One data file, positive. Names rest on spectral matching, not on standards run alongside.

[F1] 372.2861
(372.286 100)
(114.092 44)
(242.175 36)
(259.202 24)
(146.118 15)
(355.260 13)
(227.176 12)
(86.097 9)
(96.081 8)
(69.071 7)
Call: C19H38N3O4+; most likely C19H37N3O4 as [M+H]+. No structure assigned. It comes off at 253 s.
Assigned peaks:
m/z 69.071 C5H9+
m/z 86.097 C5H12N+
m/z 96.081 C6H10N+
m/z 114.092 C6H12NO+
m/z 146.118 C7H16NO2+
m/z 227.176 C12H23N2O2+
m/z 242.175 C13H24NO3+
m/z 259.202 C13H27N2O3+
m/z 355.260 C19H35N2O4+ (NH3 lost)
m/z 372.286 C19H38N3O4+ precursor

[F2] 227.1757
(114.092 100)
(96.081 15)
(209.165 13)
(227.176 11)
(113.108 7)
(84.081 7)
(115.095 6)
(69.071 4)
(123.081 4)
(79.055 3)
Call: Composition C12H23N2O2+; not identified further. It comes off at 271 s.
Assigned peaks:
m/z 69.071 C5H9+
m/z 84.081 C5H10N+
m/z 96.081 C6H10N+
m/z 113.108 C6H13N2+
m/z 114.092 C6H12NO+
m/z 209.165 C12H21N2O+ (H2O lost)
m/z 227.176 C12H23N2O2+ precursor

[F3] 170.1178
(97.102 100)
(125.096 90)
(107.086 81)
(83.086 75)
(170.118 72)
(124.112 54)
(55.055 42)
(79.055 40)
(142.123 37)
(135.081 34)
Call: Composition C9H16NO2+; not identified further. It comes off at 257 s.
Assigned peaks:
m/z 55.055 C4H7+
m/z 79.055 C6H7+ (C3H9NO2 lost)
m/z 83.086 C6H11+ (C3H5NO2 lost)
m/z 97.102 C7H13+ (C2H3NO2 lost)
m/z 107.086 C8H11+ (CH5NO2 lost)
m/z 124.112 C8H14N+ (CH2O2 lost)
m/z 125.096 C8H13O+ (CH3NO lost)
m/z 135.081 C9H11O+ (H2O + NH3 lost)
m/z 142.123 C8H16NO+ (CO lost)
m/z 170.118 C9H16NO2+ precursor
Possible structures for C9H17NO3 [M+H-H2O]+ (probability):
10% 9-amino-9-oxononanoic acid, NC(=O)CCCCCCCC(=O)O
90% none of these

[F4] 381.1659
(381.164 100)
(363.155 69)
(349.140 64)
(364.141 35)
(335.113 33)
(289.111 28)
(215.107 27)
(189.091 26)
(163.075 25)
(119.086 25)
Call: Unknown. It comes off at 272 s.

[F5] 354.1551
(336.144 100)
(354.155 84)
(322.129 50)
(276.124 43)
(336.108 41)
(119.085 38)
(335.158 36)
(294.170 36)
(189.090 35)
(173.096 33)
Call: Composition C17H24NO7+; not identified further. It comes off at 275 s.
Assigned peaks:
m/z 119.085 C9H11+
m/z 173.096 C12H13O+
m/z 276.124 C15H18NO4+ (C2H6O3 lost)
m/z 322.129 C16H20NO6+ (CH4O lost)
m/z 336.144 C17H22NO6+ (H2O lost)
m/z 354.155 C17H24NO7+ precursor

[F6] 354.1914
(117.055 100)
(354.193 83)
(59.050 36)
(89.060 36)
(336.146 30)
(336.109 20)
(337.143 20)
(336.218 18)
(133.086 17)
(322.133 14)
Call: Composition C18H28NO6+; not identified further. It comes off at 263 s.
Assigned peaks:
m/z 59.050 C3H7O+
m/z 89.060 C4H9O2+
m/z 117.055 C5H9O3+
m/z 354.193 C18H28NO6+ precursor

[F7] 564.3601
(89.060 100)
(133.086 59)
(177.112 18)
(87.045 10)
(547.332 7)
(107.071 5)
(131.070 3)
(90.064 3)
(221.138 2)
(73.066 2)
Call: Level 2: dodecaethylene glycol | C24H50O13 | [M+NH4]+ | C(O)COCCOCCOCCOCCOCCOCCOCCOCCOCCOCCOCCO. It comes off at 263 s.
Assigned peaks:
m/z 73.066 C4H9O+
m/z 87.045 C4H7O2+
m/z 89.060 C4H9O2+
m/z 131.070 C6H11O3+
m/z 177.112 C8H17O4+
m/z 221.138 C10H21O5+
m/z 547.332 C24H51O13+ (NH3 lost)

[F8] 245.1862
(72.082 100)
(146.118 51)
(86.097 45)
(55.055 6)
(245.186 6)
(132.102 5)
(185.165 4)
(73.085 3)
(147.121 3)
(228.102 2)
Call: C12H25N2O3+; most likely C12H24N2O3 as [M+H]+. No structure assigned. It comes off at 253 s.
Assigned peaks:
m/z 55.055 C4H7+
m/z 72.082 C4H10N+
m/z 86.097 C5H12N+
m/z 132.102 C6H14NO2+
m/z 146.118 C7H16NO2+ (C5H9NO lost)
m/z 245.186 C12H25N2O3+ precursor

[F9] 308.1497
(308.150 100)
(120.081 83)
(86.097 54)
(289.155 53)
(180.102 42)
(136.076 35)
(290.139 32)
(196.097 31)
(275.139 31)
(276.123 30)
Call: C16H22NO5+; most likely C16H21NO5 as [M+H]+. No structure assigned. It comes off at 262 s.
Assigned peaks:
m/z 86.097 C5H12N+
m/z 120.081 C8H10N+
m/z 136.076 C8H10NO+
m/z 180.102 C10H14NO2+
m/z 196.097 C10H14NO3+
m/z 276.123 C15H18NO4+ (CH4O lost)
m/z 290.139 C16H20NO4+ (H2O lost)
m/z 308.150 C16H22NO5+ precursor

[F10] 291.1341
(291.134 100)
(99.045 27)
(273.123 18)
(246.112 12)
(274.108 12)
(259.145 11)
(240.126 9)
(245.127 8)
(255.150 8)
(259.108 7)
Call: Composition C15H19N2O4+; not identified further. It comes off at 244 s.
Assigned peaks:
m/z 99.045 C5H7O2+
m/z 259.108 C14H15N2O3+ (CH4O lost)
m/z 274.108 C15H16NO4+ (NH3 lost)
m/z 291.134 C15H19N2O4+ precursor

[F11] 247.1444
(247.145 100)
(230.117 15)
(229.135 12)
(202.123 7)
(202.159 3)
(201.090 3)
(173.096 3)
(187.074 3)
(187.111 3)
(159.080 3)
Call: Composition C14H19N2O2+; not identified further. It comes off at 248 s.
Assigned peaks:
m/z 159.080 C11H11O+ (C3H8N2O lost)
m/z 173.096 C12H13O+ (C2H6N2O lost)
m/z 202.123 C13H16NO+ (CH3NO lost)
m/z 229.135 C14H17N2O+ (H2O lost)
m/z 230.117 C14H16NO2+ (NH3 lost)
m/z 247.145 C14H19N2O2+ precursor

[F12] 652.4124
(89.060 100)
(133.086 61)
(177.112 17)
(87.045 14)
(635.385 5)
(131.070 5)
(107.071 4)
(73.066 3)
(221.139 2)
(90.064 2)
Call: [M+NH4]+ of C28H58O15. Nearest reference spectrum HO-PEG14-OH, OCCOCCOCCOCCOCCOCCOCCOCCOCCOCCOCCOCCOCCOCCO; the fit is partial, so an isomer is as likely. It comes off at 279 s.
Assigned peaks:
m/z 73.066 C4H9O+
m/z 87.045 C4H7O2+
m/z 89.060 C4H9O2+
m/z 131.070 C6H11O3+
m/z 177.112 C8H17O4+
m/z 221.139 C10H21O5+
m/z 635.385 C28H59O15+ (NH3 lost)

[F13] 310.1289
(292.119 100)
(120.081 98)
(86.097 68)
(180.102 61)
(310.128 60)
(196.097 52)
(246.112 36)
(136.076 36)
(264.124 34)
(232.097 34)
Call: Composition C15H20NO6+; not identified further. It comes off at 262 s.
Assigned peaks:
m/z 86.097 C5H12N+
m/z 120.081 C8H10N+
m/z 136.076 C8H10NO+
m/z 180.102 C10H14NO2+
m/z 196.097 C10H14NO3+
m/z 232.097 C13H14NO3+ (C2H6O3 lost)
m/z 246.112 C14H16NO3+ (CH2O2 + H2O lost)
m/z 264.124 C14H18NO4+ (CH2O2 lost)
m/z 292.119 C15H18NO5+ (H2O lost)
m/z 310.128 C15H20NO6+ precursor

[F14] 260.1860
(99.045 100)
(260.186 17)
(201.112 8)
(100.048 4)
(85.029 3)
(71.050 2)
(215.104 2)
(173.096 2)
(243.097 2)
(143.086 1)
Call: Composition C13H26NO4+; not identified further. It comes off at 258 s.
Assigned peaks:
m/z 99.045 C5H7O2+
m/z 201.112 C10H17O4+ (C3H9N lost)
m/z 260.186 C13H26NO4+ precursor
Possible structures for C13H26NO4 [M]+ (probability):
6% [4-carboxy-3-(3-methylbutanoyloxy)butyl]-trimethylazanium, CC(C)CC(=O)OC(CC[N+](C)(C)C)CC(=O)O
5% (4-carboxy-3-pentanoyloxybutyl)-trimethylazanium, CCCCC(=O)OC(CC[N+](C)(C)C)CC(=O)O
89% none of these

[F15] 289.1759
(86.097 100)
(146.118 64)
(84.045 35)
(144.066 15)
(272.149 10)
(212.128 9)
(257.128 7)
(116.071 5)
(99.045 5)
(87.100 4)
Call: C13H25N2O5+; most likely C13H24N2O5 as [M+H]+. No structure assigned. It comes off at 251 s.
Assigned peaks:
m/z 84.045 C4H6NO+
m/z 86.097 C5H12N+
m/z 99.045 C5H7O2+
m/z 116.071 C5H10NO2+
m/z 144.066 C6H10NO3+
m/z 146.118 C7H16NO2+
m/z 212.128 C11H18NO3+ (C2H7NO2 lost)
Possible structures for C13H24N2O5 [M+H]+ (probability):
13% COC(=O)C(N)CCC(=O)NC(CC(C)C)C(=O)OC (in silico)
87% none of these

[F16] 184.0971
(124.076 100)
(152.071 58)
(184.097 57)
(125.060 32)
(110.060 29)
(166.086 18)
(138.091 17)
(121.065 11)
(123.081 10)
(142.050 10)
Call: C9H14NO3+; most likely C9H13NO3 as [M+H]+. No structure assigned. It comes off at 262 s.
Assigned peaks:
m/z 110.060 C6H8NO+ (C3H6O2 lost)
m/z 121.065 C8H9O+ (CH5NO2 lost)
m/z 124.076 C7H10NO+ (C2H4O2 lost)
m/z 125.060 C7H9O2+ (C2H5NO lost)
m/z 138.091 C8H12NO+ (CH2O2 lost)
m/z 142.050 C6H8NO3+ (C3H6 lost)
m/z 152.071 C8H10NO2+ (CH4O lost)
m/z 166.086 C9H12NO2+ (H2O lost)
m/z 184.097 C9H14NO3+ precursor

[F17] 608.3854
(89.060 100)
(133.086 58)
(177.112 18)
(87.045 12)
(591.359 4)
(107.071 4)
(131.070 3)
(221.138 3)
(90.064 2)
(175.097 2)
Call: Tentative: HO-PEG13-OH (C26H54O14, [M+NH4]+), OCCOCCOCCOCCOCCOCCOCCOCCOCCOCCOCCOCCOCCO, or a close isomer. It comes off at 272 s.
Assigned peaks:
m/z 87.045 C4H7O2+
m/z 89.060 C4H9O2+
m/z 177.112 C8H17O4+
m/z 221.138 C10H21O5+

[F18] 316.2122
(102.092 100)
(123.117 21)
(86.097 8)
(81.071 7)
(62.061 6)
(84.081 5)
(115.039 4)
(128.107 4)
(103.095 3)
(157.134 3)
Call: C16H30NO5+; most likely C16H29NO5 as [M+H]+. No structure assigned. It comes off at 245 s.
Assigned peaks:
m/z 62.061 C2H8NO+
m/z 81.071 C6H9+
m/z 84.081 C5H10N+
m/z 86.097 C5H12N+
m/z 102.092 C5H12NO+
m/z 115.039 C5H7O3+
m/z 123.117 C9H15+
Possible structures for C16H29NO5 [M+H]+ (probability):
10% COC(=O)CCC(=O)OCCN1C(C)(C)CC(O)CC1(C)C
4% CC1(C)CC(OC(=O)CCCC(=O)O)CC(C)(C)N1CCO (in silico)
4% COC(=O)CCC(=O)OC1CC(C)(C)N(CCO)C(C)(C)C1 (in silico)
82% none of these

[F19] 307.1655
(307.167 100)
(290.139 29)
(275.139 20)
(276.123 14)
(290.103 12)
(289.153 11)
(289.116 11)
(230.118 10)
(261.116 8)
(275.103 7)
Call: Composition C16H23N2O4+; not identified further. It comes off at 276 s.
Assigned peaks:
m/z 230.118 C14H16NO2+ (C2H7NO2 lost)
m/z 275.139 C15H19N2O3+ (CH4O lost)
m/z 276.123 C15H18NO4+ (CH5N lost)
m/z 290.139 C16H20NO4+ (NH3 lost)
m/z 307.167 C16H23N2O4+ precursor

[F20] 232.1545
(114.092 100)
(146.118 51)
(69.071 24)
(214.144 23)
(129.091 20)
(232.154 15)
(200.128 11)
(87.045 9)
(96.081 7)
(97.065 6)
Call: Composition C11H22NO4+; not identified further. It comes off at 264 s.
Assigned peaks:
m/z 69.071 C5H9+
m/z 87.045 C4H7O2+
m/z 96.081 C6H10N+
m/z 97.065 C6H9O+
m/z 114.092 C6H12NO+
m/z 129.091 C7H13O2+
m/z 146.118 C7H16NO2+ (C4H6O2 lost)
m/z 200.128 C10H18NO3+ (CH4O lost)
m/z 214.144 C11H20NO3+ (H2O lost)
m/z 232.154 C11H22NO4+ precursor

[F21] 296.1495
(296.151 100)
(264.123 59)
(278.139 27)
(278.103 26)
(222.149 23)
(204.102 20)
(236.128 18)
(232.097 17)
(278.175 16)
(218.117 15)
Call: C15H22NO5+; most likely C15H21NO5 as [M+H]+. No structure assigned. It comes off at 254 s.
Assigned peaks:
m/z 204.102 C12H14NO2+ (C3H8O3 lost)
m/z 222.149 C13H20NO2+ (C2H2O3 lost)
m/z 232.097 C13H14NO3+ (C2H8O2 lost)
m/z 236.128 C13H18NO3+ (C2H4O2 lost)
m/z 264.123 C14H18NO4+ (CH4O lost)
m/z 278.139 C15H20NO4+ (H2O lost)
m/z 296.151 C15H22NO5+ precursor

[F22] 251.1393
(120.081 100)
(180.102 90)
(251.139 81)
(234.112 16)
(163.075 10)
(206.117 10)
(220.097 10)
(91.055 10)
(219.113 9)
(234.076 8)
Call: C13H19N2O3+; most likely C13H18N2O3 as [M+H]+. No structure assigned. It comes off at 243 s.
Assigned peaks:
m/z 91.055 C7H7+
m/z 120.081 C8H10N+
m/z 163.075 C10H11O2+ (C3H8N2O lost)
m/z 180.102 C10H14NO2+ (C3H5NO lost)
m/z 206.117 C12H16NO2+ (CH3NO lost)
m/z 219.113 C12H15N2O2+ (CH4O lost)
m/z 220.097 C12H14NO3+ (CH5N lost)
m/z 234.112 C13H16NO3+ (NH3 lost)
m/z 251.139 C13H19N2O3+ precursor
Possible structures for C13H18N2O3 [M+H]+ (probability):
61% COC(=O)C(Cc1ccccc1)NC(=O)C(C)N
39% none of these

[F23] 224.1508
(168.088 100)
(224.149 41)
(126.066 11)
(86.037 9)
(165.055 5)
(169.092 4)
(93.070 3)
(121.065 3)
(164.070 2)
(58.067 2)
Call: C10H18N5O+; most likely C10H17N5O as [M+H]+. No structure assigned. It comes off at 284 s.
Assigned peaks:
m/z 126.066 C5H8N3O+ (C5H10N2 lost)
m/z 168.088 C6H10N5O+ (C4H8 lost)
m/z 224.149 C10H18N5O+ precursor
Possible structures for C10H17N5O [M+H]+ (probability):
49% CC(C)(C)Nc1nc(NC2CC2)nc(=O)[nH]1
4% C=CCOc1nc(N)nc(NC(C)(C)C)n1 (in silico)
47% none of these

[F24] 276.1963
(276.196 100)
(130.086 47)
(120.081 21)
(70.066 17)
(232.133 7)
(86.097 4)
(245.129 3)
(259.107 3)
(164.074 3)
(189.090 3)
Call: Composition C17H26NO2+; not identified further. It comes off at 266 s.
Assigned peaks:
m/z 70.066 C4H8N+
m/z 86.097 C5H12N+
m/z 120.081 C8H10N+
m/z 130.086 C6H12NO2+
m/z 232.133 C14H18NO2+ (C3H8 lost)
m/z 276.196 C17H26NO2+ precursor

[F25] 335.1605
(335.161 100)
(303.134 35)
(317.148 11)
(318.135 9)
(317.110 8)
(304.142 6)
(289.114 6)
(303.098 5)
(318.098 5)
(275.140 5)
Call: Composition C17H23N2O5+; not identified further. It comes off at 249 s.
Assigned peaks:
m/z 275.140 C15H19N2O3+ (C2H4O2 lost)
m/z 303.134 C16H19N2O4+ (CH4O lost)
m/z 304.142 C16H20N2O4+•
m/z 318.135 C17H20NO5+ (NH3 lost)
m/z 335.161 C17H23N2O5+ precursor

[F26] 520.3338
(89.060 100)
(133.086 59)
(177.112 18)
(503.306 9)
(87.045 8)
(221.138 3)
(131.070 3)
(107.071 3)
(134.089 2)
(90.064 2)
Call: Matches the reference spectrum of undecaethylene glycol. Formula C22H46O12, ion [M+NH4]+, structure OCCOCCOCCOCCOCCOCCOCCOCCOCCOCCOCCO. It comes off at 255 s.
Assigned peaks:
m/z 87.045 C4H7O2+
m/z 89.060 C4H9O2+
m/z 131.070 C6H11O3+
m/z 177.112 C8H17O4+
m/z 221.138 C10H21O5+
m/z 503.306 C22H47O12+ (NH3 lost)

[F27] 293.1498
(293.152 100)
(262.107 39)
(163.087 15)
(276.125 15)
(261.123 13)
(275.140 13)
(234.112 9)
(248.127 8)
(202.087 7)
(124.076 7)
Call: Composition C15H21N2O4+; not identified further. It comes off at 250 s.
Assigned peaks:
m/z 124.076 C7H10NO+
m/z 163.087 C9H11N2O+
m/z 202.087 C12H12NO2+ (C3H9NO2 lost)
m/z 234.112 C13H16NO3+ (C2H5NO lost)
m/z 261.123 C14H17N2O3+ (CH4O lost)
m/z 262.107 C14H16NO4+ (CH5N lost)
m/z 275.140 C15H19N2O3+ (H2O lost)
m/z 276.125 C15H18NO4+ (NH3 lost)
m/z 293.152 C15H21N2O4+ precursor

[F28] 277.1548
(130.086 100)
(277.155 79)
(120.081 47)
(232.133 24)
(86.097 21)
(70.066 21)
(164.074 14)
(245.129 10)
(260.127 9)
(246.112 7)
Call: Composition C15H21N2O3+; not identified further. It comes off at 261 s.
Assigned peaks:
m/z 70.066 C4H8N+
m/z 86.097 C5H12N+
m/z 120.081 C8H10N+
m/z 130.086 C6H12NO2+
m/z 232.133 C14H18NO2+ (CH3NO lost)
m/z 245.129 C14H17N2O2+ (CH4O lost)
m/z 246.112 C14H16NO3+ (CH5N lost)
m/z 277.155 C15H21N2O3+ precursor

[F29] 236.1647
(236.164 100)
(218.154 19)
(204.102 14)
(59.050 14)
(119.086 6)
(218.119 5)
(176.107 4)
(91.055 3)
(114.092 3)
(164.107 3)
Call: Composition C14H22NO2+; not identified further. It comes off at 250 s.
Assigned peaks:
m/z 59.050 C3H7O+
m/z 91.055 C7H7+
m/z 114.092 C6H12NO+
m/z 119.086 C9H11+
m/z 164.107 C10H14NO+ (C4H8O lost)
m/z 218.154 C14H20NO+ (H2O lost)
m/z 236.164 C14H22NO2+ precursor

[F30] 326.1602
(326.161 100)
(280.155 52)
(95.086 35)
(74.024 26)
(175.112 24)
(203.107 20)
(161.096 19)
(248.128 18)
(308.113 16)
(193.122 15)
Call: C16H24NO6+; most likely C16H23NO6 as [M+H]+. No structure assigned. It comes off at 266 s.
Assigned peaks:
m/z 74.024 C2H4NO2+
m/z 95.086 C7H11+
m/z 161.096 C11H13O+
m/z 175.112 C12H15O+
m/z 193.122 C12H17O2+
m/z 203.107 C13H15O2+
m/z 248.128 C14H18NO3+ (C2H6O3 lost)
m/z 280.155 C15H22NO4+ (CH2O2 lost)
m/z 326.161 C16H24NO6+ precursor
Possible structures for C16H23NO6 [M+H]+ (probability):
8% COC(=O)C(C)C=CC=C(C)C1CNC(C(=O)O)C1CC(=O)O (in silico)
4% CC(=CC=CC(C)(C)C(=O)O)C1CNC(C(=O)O)C1CC(=O)O
3% COC(=O)C1NCC(C(C)=CC=CC(C)C(=O)O)C1CC(=O)O (in silico)
3% COC(=O)CC1C(C(C)=CC=CC(C)C(=O)O)CNC1C(=O)O (in silico)
82% none of these

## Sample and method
Source given for the study: environmental samples
Material: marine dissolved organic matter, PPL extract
Method: laboratory 12
Extract: PPL solid-phase extraction
Study: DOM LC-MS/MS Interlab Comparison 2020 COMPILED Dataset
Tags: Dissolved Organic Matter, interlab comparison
